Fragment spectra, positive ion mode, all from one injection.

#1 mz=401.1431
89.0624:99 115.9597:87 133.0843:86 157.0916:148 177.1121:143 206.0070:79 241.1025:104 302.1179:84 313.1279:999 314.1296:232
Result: Level 4: C20H21FN4O2S | [M+H]+. tR 226 s.
Annotated peaks: 313.1279 = C19H20FNS+•

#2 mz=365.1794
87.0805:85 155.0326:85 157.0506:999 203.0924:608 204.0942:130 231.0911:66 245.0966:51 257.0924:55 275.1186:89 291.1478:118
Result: The ion is C16H29O9+. This ion alone may not settle the call. Estimated probability 0.92. tR 242 s.
Annotated peaks: 203.0924 = C9H15O5+; 157.0506 = C7H9O4+; 155.0326 = C7H7O4+; 87.0805 = C5H11O+

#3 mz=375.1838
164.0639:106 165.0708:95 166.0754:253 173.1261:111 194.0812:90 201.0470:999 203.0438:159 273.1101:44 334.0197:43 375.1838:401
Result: Tentative: Hydroxyzine (C21H27ClN2O2, [M+H]+), OCCOCCN1CCN(C(c2ccccc2)c2ccc(Cl)cc2)CC1, or a close isomer. Class: Benzenoids > Benzene and substituted derivatives. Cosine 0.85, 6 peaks. tR 247 s.
Annotated peaks: 375.1838 = C21H28ClN2O2+ (precursor); 201.0470 = C13H10Cl+; 165.0708 = C13H9+

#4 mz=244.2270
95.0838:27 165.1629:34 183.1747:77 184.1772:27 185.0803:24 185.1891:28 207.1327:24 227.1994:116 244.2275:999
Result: The ion is C14H30NO2+. Estimated probability 0.99. tR 324 s.
Annotated peaks: 244.2275 = C14H30NO2+ (precursor); 227.1994 = C14H27O2+ (NH3 lost); 185.1891 = C12H25O+ (C2H5NO lost); 183.1747 = C12H23O+ (C2H7NO lost); 165.1629 = C12H21+ (C2H9NO2 lost)

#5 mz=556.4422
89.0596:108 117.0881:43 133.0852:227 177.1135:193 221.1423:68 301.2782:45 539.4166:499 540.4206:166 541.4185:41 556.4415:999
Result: The ion is C28H62NO9+. Estimated probability 1.00. tR 394 s.
Annotated peaks: 556.4415 = C28H62NO9+ (precursor); 539.4166 = C28H59O9+ (NH3 lost); 221.1423 = C13H19NO2+•; 177.1135 = C11H15NO+•; 133.0852 = C6H13O3+; 89.0596 = C4H9O2+

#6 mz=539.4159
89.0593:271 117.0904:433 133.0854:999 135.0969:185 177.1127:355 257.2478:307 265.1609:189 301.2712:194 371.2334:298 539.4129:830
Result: Likely formula C28H58O9 ([M+H]+, ion C28H59O9+). Class: Organooxygen compounds. Estimated probability 0.93. tR 394 s.
Annotated peaks: 539.4129 = C28H59O9+ (precursor); 301.2712 = C18H37O3+; 257.2478 = C16H33O2+; 177.1127 = C8H17O4+; 133.0854 = C6H13O3+; 117.0904 = C6H13O2+; 89.0593 = C4H9O2+
Structure candidates for C28H58O9 [M+H]+, most likely first: Octaethylene glycol monododecyl ether, CCCCCCCCCCCCOCCOCCOCCOCCOCCOCCOCCOCCO 0.50; other 0.50

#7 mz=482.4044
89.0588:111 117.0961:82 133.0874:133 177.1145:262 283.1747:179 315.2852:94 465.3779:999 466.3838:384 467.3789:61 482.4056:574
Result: The ion is C25H56NO7+. Class: Organooxygen compounds. Estimated probability 0.94. tR 415 s.
Annotated peaks: 482.4056 = C25H56NO7+ (precursor); 465.3779 = C25H53O7+ (NH3 lost); 283.1747 = C12H27O7+

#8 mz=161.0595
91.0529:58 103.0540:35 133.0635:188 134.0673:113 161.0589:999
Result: The ion is C10H9O2+. Possibly formed in the source. Estimated probability 1.00. tR 430 s.
Annotated peaks: 161.0589 = C10H9O2+ (precursor); 133.0635 = C9H9O+ (CO lost); 103.0540 = C8H7+ (C2H2O2 lost); 91.0529 = C7H7+ (C3H2O2 lost)

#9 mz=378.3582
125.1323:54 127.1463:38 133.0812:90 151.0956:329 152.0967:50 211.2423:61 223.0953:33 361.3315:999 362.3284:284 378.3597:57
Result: The ion is C21H48NO4+. Class: Organooxygen compounds. Estimated probability 0.99. tR 455 s.
Annotated peaks: 378.3597 = C21H48NO4+ (precursor); 362.3284 = C20H44NO4+ (CH4 lost); 361.3315 = C21H45O4+ (NH3 lost); 151.0956 = C6H15O4+; 125.1323 = C9H17+

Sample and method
Organism or sample type: Homo sapiens
Instrument: maXis
Preparation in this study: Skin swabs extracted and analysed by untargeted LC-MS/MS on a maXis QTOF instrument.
Material: skin swab
Clinical group: psoriasis
Study: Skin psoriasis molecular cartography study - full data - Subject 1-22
